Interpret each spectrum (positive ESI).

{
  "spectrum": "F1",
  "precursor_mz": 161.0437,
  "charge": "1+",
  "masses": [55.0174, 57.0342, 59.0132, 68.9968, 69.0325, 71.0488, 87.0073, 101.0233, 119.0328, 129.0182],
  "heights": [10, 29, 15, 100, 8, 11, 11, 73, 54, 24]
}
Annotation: Likely formula C6H8O5 ([M+H]+, ion C6H9O5+). (p = 0.92). Observed at 172 s.
Peak assignments: 55.0174 C3H3O+; 57.0342 C3H5O+; 59.0132 C2H3O2+; 68.9968 C3HO2+; 69.0325 C4H5O+; 71.0488 C4H7O+; 87.0073 C3H3O3+; 101.0233 C4H5O3+; 119.0328 C4H7O4+; 129.0182 C5H5O4+
Ranked candidates for C6H8O5 [M+H]+: Dimethyl 2-oxosuccinate, COC(=O)CC(=O)C(=O)OC (0.16); 5-methoxy-3,5-dioxopentanoic acid, COC(=O)CC(=O)CC(=O)O (0.06); 3-O-acetyl 1-O-methyl propanedioate, COC(=O)CC(=O)OC(C)=O (0.03); other (0.75)

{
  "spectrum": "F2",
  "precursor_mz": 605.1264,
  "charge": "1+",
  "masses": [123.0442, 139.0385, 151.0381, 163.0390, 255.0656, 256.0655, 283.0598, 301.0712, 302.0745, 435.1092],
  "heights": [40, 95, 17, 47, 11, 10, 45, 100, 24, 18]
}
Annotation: Likely formula C31H24O13 ([M+H]+, ion C31H25O13+). Likely class: Flavonoids. (p = 0.93). Observed at 365 s.
Peak assignments: 123.0442 C7H7O2+; 139.0385 C7H7O3+; 151.0381 C8H7O3+; 163.0390 C9H7O3+; 255.0656 C15H11O4+; 283.0598 C16H11O5+; 301.0712 C16H13O6+

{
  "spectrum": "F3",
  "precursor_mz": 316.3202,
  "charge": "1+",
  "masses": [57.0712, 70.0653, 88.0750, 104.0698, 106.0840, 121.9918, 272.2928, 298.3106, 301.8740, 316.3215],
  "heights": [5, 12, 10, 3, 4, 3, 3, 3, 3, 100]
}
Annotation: Likely formula C19H41NO2 ([M+H]+, ion C19H42NO2+). (p = 0.97). Observed at 899 s.
Peak assignments: 70.0653 C4H8N+; 88.0750 C4H10NO+; 104.0698 C4H10NO2+; 272.2928 C17H38NO+; 298.3106 C19H40NO+; 316.3215 C19H42NO2+ precursor
Ranked candidates: 2-[2-hydroxyethyl(pentadecyl)amino]ethanol, CCCCCCCCCCCCCCCN(CCO)CCO as [M+H]+ (0.44); FA 19:0, CCCCCCCCCCCCCCCCCCC(=O)O as [M+NH4]+ (0.09); Methyl stearate, CCCCCCCCCCCCCCCCCC(=O)OC as [M+NH4]+ (0.07); other (0.40)

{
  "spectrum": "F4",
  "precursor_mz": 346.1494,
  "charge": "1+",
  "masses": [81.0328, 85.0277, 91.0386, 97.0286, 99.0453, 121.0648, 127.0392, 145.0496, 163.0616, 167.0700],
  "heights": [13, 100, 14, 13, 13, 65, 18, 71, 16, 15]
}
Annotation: Likely formula C15H20O8 ([M+NH4]+, ion C15H24NO8+). (p = 0.97). Observed at 330 s.
Peak assignments: 81.0328 C5H5O+; 85.0277 C4H5O2+; 91.0386 C3H7O3+; 97.0286 C5H5O2+; 121.0648 C8H9O+; 127.0392 C6H7O3+; 145.0496 C6H9O4+; 163.0616 C9H9NO2+•; 167.0700 C9H11O3+
Ranked candidates for C15H20O8 [M+NH4]+: 3-phenyllactyl-glucose, O=C(OC1OC(CO)C(O)C(O)C1O)C(O)Cc1ccccc1 (0.14); O=C(O)C(Cc1ccccc1)OC1OC(CO)C(O)C(O)C1O (in silico) (0.06); O=C(O)C(COC1OC(CO)C(O)C(O)C1O)c1ccccc1 (0.03); other (0.77)

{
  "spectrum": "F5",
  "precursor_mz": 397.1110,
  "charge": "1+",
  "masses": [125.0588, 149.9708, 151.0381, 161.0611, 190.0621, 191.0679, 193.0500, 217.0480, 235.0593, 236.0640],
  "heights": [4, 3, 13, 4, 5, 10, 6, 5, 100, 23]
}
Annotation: Likely formula C18H20O10 ([M+H]+, ion C18H21O10+). (p = 0.97). Observed at 290 s.
Peak assignments: 151.0381 C8H7O3+; 193.0500 C10H9O4+; 217.0480 C12H9O4+; 235.0593 C12H11O5+
Ranked candidates for C18H20O10 [M+H]+: Cc1cc(OC2OC(CO)C(O)C(O)C2O)cc2oc(CC(=O)O)cc(=O)c12 (in silico) (0.09); Cc1cc(O)cc2oc(CC(=O)OC3OC(CO)C(O)C(O)C3O)cc(=O)c12 (in silico) (0.03); other (0.88)

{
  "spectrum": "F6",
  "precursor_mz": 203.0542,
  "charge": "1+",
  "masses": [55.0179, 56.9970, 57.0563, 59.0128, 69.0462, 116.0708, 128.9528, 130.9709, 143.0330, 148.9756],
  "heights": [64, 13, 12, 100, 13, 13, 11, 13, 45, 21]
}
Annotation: Ion formula C8H11O6+; adduct and structure open. (p = 0.95). Observed at 165 s.
Peak assignments: 55.0179 C3H3O+; 56.9970 C2HO2+; 59.0128 C2H3O2+; 143.0330 C6H7O4+
Ranked candidates for C8H10O6 [M+H]+: 3,5-dioxooctanedioic acid, O=C(O)CCC(=O)CC(=O)CC(=O)O (0.10); O=C1OC(C(O)CO)C2=C1OCCO2 (0.06); other (0.84)

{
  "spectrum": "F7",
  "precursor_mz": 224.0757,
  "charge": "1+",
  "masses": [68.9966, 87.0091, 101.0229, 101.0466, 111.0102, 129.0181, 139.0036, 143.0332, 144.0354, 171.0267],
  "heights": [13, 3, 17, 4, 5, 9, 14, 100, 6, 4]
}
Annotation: Likely formula C7H10O7 ([M+NH4]+, ion C7H14NO7+). Likely class: Carboxylic acids and derivatives. (p = 0.96). Observed at 171 s.
Peak assignments: 68.9966 C3HO2+; 101.0229 C4H5O3+; 129.0181 C5H5O4+; 143.0332 C6H7O4+
Ranked candidates for C7H10O7 [M+NH4]+: 3-Hydroxy-3-(methoxycarbonyl)pentanedioic acid, COC(=O)C(O)(CC(=O)O)CC(=O)O (0.11); 2-hydroxy-2-(2-methoxy-2-oxoethyl)butanedioic acid, COC(=O)CC(O)(CC(=O)O)C(=O)O (0.08); other (0.81)

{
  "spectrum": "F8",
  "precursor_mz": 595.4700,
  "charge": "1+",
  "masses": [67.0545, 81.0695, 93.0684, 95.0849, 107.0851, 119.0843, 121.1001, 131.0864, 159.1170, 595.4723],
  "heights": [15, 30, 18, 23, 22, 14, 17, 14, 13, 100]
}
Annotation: Ion formula C39H63O4+; adduct and structure open. Likely class: Glycerolipids. (p = 1.00). Observed at 1447 s.
Peak assignments: 67.0545 C5H7+; 81.0695 C6H9+; 95.0849 C7H11+; 107.0851 C8H11+; 119.0843 C9H11+; 121.1001 C9H13+; 159.1170 C12H15+; 595.4723 C39H63O4+ precursor

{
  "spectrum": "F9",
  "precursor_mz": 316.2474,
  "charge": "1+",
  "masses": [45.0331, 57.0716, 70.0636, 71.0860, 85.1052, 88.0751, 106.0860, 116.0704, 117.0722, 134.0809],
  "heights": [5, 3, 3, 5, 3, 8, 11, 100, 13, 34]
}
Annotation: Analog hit: Lauric isopropanolamide | CCCCCCCCCCCC(=O)NCC(C)O | [M+H]+ | delta +58.0055 | +C2H2O2. (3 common, 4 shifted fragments) Likely C17H33NO4, observed as [M+H]+. Treat the relationship as a lead only. Observed at 1134 s.
Peak assignments: 71.0860 C5H11+; 116.0704 C5H10NO2+; 134.0809 C5H12NO3+

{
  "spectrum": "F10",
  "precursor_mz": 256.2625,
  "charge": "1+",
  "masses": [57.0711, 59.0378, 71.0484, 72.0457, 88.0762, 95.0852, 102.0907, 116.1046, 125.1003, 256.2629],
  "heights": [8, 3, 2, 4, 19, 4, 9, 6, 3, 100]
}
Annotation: Likely formula C16H33NO ([M+H]+, ion C16H34NO+). Likely class: Fatty Acyls. (p = 0.94). Observed at 1411 s.
Peak assignments: 71.0484 C4H7O+; 88.0762 C4H10NO+; 95.0852 C7H11+; 102.0907 C5H12NO+; 256.2629 C16H34NO+ precursor
Ranked candidates for C16H33NO [M+H]+: Palmitamide, CCCCCCCCCCCCCCCC(N)=O (0.26); N-tetradecylacetamide, CCCCCCCCCCCCCCNC(C)=O (0.03); other (0.71)

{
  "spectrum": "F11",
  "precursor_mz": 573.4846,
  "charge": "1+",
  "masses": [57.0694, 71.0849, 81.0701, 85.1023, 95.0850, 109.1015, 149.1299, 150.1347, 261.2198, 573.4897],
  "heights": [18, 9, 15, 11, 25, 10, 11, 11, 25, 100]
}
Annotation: Tentative composition C37H65O4+. (p = 0.65). Observed at 1531 s.
Peak assignments: 57.0694 C4H9+; 71.0849 C5H11+; 81.0701 C6H9+; 95.0850 C7H11+; 109.1015 C8H13+; 261.2198 C18H29O+; 573.4897 C37H65O4+ precursor

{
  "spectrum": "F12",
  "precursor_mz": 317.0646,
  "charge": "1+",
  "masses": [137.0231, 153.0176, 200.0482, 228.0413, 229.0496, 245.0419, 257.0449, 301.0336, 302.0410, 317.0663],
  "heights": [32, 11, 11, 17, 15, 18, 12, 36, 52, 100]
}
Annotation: C16H12O7, [M+H]+: 3-O-methylquercetin or an isomer (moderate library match). COc1c(-c2ccc(O)c(O)c2)oc2cc(O)cc(O)c2c1=O The isomer Azaleatin (COc1cc(O)cc2oc(-c3ccc(O)c(O)c3)c(O)c(=O)c12) fits about as well. Compound class: Phenylpropanoids and polyketides > Flavonoids. Observed at 624 s.
Peak assignments: 137.0231 C7H5O3+; 153.0176 C7H5O4+; 228.0413 C13H8O4+•; 229.0496 C13H9O4+; 257.0449 C14H9O5+; 301.0336 C15H9O7+; 302.0410 C15H10O7+•; 317.0663 C16H13O7+ precursor

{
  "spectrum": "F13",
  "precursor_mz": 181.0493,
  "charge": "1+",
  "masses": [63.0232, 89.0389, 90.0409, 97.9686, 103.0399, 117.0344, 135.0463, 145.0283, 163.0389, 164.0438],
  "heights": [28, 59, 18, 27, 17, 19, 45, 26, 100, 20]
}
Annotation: Ion formula C9H9O4+; adduct and structure open. Possibly formed in the source. (p = 1.00). Observed at 281 s.
Peak assignments: 63.0232 C5H3+; 89.0389 C7H5+; 145.0283 C9H5O2+; 163.0389 C9H7O3+

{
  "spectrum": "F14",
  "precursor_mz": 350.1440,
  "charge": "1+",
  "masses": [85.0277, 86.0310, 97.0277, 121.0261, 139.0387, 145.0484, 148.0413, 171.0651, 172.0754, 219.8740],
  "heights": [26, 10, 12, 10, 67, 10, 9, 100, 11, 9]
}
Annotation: Likely formula C14H20O9 ([M+NH4]+, ion C14H24NO9+). Likely class: Organooxygen compounds. (p = 0.93). Observed at 202 s.
Peak assignments: 85.0277 C4H5O2+; 97.0277 C5H5O2+; 139.0387 C7H7O3+; 145.0484 C6H9O4+; 171.0651 C8H11O4+; 172.0754 C11H10NO+
Ranked candidates for C14H20O9 [M+NH4]+: Koaburaside, COc1cc(OC2OC(CO)C(O)C(O)C2O)cc(OC)c1O (0.23); Leonuriside A, COc1cc(O)cc(OC)c1OC1OC(CO)C(O)C(O)C1O (0.10); COc1ccc(O)c(OC2OC(CO)C(O)C(O)C2O)c1OC (0.05); other (0.62)

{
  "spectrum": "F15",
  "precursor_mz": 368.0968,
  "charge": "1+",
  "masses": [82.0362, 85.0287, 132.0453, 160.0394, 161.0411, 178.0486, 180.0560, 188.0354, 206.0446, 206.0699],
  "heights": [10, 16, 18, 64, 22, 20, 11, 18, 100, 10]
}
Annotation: Likely formula C16H17NO9 ([M+H]+, ion C16H18NO9+). (p = 0.94). Observed at 230 s.
Peak assignments: 85.0287 C4H5O2+; 160.0394 C9H6NO2+; 178.0486 C9H8NO3+; 180.0560 C13H8O+•; 206.0446 C10H8NO4+
Ranked candidates for C16H17NO9 [M+H]+: Xanthurenate-8-O-glucoside, O=C(O)c1cc(O)c2cccc(OC3OC(CO)C(O)C(O)C3O)c2n1 (0.15); other (0.85)

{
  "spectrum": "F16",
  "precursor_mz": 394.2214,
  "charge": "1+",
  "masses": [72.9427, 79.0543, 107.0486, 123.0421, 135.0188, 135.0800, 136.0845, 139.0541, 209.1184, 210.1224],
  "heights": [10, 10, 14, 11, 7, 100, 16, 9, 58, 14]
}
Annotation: Ion formula C21H32NO6+; adduct and structure open. Likely class: Benzene and substituted derivatives. (p = 1.00). Observed at 632 s.
Peak assignments: 79.0543 C6H7+; 107.0486 C7H7O+; 135.0800 C9H11O+; 139.0541 C11H7+; 209.1184 C15H15N+•

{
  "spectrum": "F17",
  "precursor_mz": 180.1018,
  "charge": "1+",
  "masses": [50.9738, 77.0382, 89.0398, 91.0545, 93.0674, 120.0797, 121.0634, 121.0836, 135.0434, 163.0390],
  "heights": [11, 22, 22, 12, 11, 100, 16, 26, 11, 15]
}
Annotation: Likely formula C10H13NO2 ([M+H]+, ion C10H14NO2+). (p = 0.93). Observed at 241 s.
Peak assignments: 77.0382 C6H5+; 91.0545 C7H7+; 120.0797 C8H10N+; 121.0634 C8H9O+; 135.0434 C8H7O2+
Ranked candidates for C10H13NO2 [M+H]+: Methyl l-phenylalaninate, COC(=O)C(N)Cc1ccccc1 (0.29); other (0.71)

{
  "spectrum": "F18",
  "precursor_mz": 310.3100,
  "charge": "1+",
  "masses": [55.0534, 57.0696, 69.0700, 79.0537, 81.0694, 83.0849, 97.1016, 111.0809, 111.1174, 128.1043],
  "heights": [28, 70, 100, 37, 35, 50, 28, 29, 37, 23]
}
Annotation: Ion formula C20H40NO+; adduct and structure open. (p = 0.98). Observed at 1575 s.
Peak assignments: 55.0534 C4H7+; 57.0696 C4H9+; 69.0700 C5H9+; 79.0537 C6H7+; 81.0694 C6H9+; 83.0849 C6H11+; 97.1016 C7H13+; 111.0809 C7H11O+; 111.1174 C8H15+

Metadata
Organism: Nepenthes x ventrata
Acquired on: Bruker Daltonics maXis series
Run details: extract: polar (methanol buffer); time: 72 h; method: concentrated injection, positive mode; treatment: fed Drosophila melanogaster; material: pitcher tissue
Project: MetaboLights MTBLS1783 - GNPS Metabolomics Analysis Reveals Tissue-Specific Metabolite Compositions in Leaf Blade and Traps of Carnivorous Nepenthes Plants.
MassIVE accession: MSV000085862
